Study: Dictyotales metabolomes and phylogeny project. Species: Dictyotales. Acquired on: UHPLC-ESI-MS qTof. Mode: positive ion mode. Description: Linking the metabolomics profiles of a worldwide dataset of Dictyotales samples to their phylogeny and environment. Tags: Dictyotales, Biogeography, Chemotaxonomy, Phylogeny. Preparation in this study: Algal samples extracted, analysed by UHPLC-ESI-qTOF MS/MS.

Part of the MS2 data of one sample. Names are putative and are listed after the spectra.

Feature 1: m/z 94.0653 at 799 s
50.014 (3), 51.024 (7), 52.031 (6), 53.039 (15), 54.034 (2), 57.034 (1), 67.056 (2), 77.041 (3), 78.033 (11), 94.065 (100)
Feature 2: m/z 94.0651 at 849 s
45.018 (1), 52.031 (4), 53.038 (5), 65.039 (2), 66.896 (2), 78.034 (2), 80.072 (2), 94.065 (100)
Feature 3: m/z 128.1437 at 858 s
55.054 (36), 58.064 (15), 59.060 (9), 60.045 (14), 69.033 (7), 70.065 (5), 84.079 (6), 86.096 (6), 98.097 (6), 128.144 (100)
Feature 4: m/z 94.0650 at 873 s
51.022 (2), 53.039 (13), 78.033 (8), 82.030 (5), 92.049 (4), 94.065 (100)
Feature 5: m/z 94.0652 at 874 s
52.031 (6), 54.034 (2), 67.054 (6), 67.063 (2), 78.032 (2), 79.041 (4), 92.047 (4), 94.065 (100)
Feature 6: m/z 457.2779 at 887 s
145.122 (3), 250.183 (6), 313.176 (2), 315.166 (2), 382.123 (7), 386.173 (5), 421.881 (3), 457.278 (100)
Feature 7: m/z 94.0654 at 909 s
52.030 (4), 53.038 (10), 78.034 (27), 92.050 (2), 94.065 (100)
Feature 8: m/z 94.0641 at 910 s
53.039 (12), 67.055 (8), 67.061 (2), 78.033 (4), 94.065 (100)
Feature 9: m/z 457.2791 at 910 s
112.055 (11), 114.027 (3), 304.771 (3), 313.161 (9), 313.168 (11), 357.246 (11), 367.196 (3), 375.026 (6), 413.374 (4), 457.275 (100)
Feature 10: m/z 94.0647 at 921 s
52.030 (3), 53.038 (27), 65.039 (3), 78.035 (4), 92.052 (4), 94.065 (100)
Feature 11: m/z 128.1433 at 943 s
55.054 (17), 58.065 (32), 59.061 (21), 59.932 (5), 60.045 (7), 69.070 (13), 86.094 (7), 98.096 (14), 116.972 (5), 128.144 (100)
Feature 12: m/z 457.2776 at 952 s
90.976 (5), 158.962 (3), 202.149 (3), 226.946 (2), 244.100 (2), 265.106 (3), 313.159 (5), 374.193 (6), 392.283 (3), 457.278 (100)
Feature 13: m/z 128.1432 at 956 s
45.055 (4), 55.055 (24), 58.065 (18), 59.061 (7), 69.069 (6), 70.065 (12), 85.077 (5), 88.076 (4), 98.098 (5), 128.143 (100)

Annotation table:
1 (94.0653): Composition C6H8N+; not identified further. Likely class: Pyridines and derivatives.
Peaks: 94.065 = C6H8N+ precursor | 78.033 = C5H4N+ (loss of CH4) | 54.034 = C3H4N+ (loss of C3H4) | 53.039 = C4H5+ (loss of C2H3N) | 51.024 = C4H3+ (loss of C2H5N) | 50.014 = C4H2+•
2 (94.0651): Composition C6H8N+; not identified further.
Ranked candidates: N-Methylpyridinium, C[n+]1ccccc1 as [M]+ 0.31 | 2-Methylpyridine, Cc1ccccn1 as [M+H]+ 0.19 | 4-Methylpyridine, Cc1ccncc1 as [M+H]+ 0.06 | 3-Methylpyridine, Cc1cccnc1 as [M+H]+ 0.05 | something else 0.39
Peaks: 94.065 = C6H8N+ precursor | 78.034 = C5H4N+ (loss of CH4) | 65.039 = C5H5+ (loss of CH3N) | 53.038 = C4H5+ (loss of C2H3N)
3 (128.1437): C8H18N+; most likely C8H17N as [M+H]+. No structure assigned. Confidence 0.92.
Peaks: 128.144 = C8H18N+ precursor | 98.097 = C6H12N+ (loss of C2H6) | 86.096 = C5H12N+ (loss of C3H6) | 70.065 = C4H8N+ (loss of C4H10) | 58.064 = C3H8N+ (loss of C5H10) | 55.054 = C4H7+ (loss of C4H11N)
4 (94.0650): Composition C6H8N+; not identified further. Confidence 1.00.
Peaks: 94.065 = C6H8N+ precursor | 78.033 = C5H4N+ (loss of CH4) | 53.039 = C4H5+ (loss of C2H3N) | 51.022 = C4H3+ (loss of C2H5N)
5 (94.0652): C6H8N+; most likely C6H7N as [M+H]+. No structure assigned. Confidence 0.97.
Ranked candidates: 4-Methylpyridine, Cc1ccncc1 as [M+H]+ 0.28 | 3-Methylpyridine, Cc1cccnc1 as [M+H]+ 0.08 | N-Methylpyridinium, C[n+]1ccccc1 as [M]+ 0.06 | 2-Methylpyridine, Cc1ccccn1 as [M+H]+ 0.05 | something else 0.53
Peaks: 94.065 = C6H8N+ precursor | 79.041 = C5H5N+• | 67.054 = C5H7+ (loss of HCN) | 54.034 = C3H4N+ (loss of C3H4)
6 (457.2779): No annotation.
7 (94.0654): Composition C6H8N+; not identified further.
Peaks: 94.065 = C6H8N+ precursor | 78.034 = C5H4N+ (loss of CH4) | 53.038 = C4H5+ (loss of C2H3N)
8 (94.0641): Composition C6H8N+; not identified further. Confidence 0.92.
Peaks: 94.065 = C6H8N+ precursor | 78.033 = C5H4N+ (loss of CH4) | 67.055 = C5H7+ (loss of HCN) | 53.039 = C4H5+ (loss of C2H3N)
9 (457.2791): Unknown.
10 (94.0647): Composition C6H8N+; not identified further.
Peaks: 94.065 = C6H8N+ precursor | 65.039 = C5H5+ (loss of CH3N) | 53.038 = C4H5+ (loss of C2H3N)
11 (128.1433): C8H18N+; most likely C8H17N as [M+H]+. No structure assigned. Confidence 0.94.
Peaks: 128.144 = C8H18N+ precursor | 98.096 = C6H12N+ (loss of C2H6) | 69.070 = C5H9+ (loss of C3H9N) | 58.065 = C3H8N+ (loss of C5H10) | 55.054 = C4H7+ (loss of C4H11N)
12 (457.2776): No annotation.
13 (128.1432): C8H18N+; most likely C8H17N as [M+H]+. No structure assigned. Confidence 0.94.
Peaks: 128.143 = C8H18N+ precursor | 70.065 = C4H8N+ (loss of C4H10) | 69.069 = C5H9+ (loss of C3H9N) | 58.065 = C3H8N+ (loss of C5H10) | 55.055 = C4H7+ (loss of C4H11N)
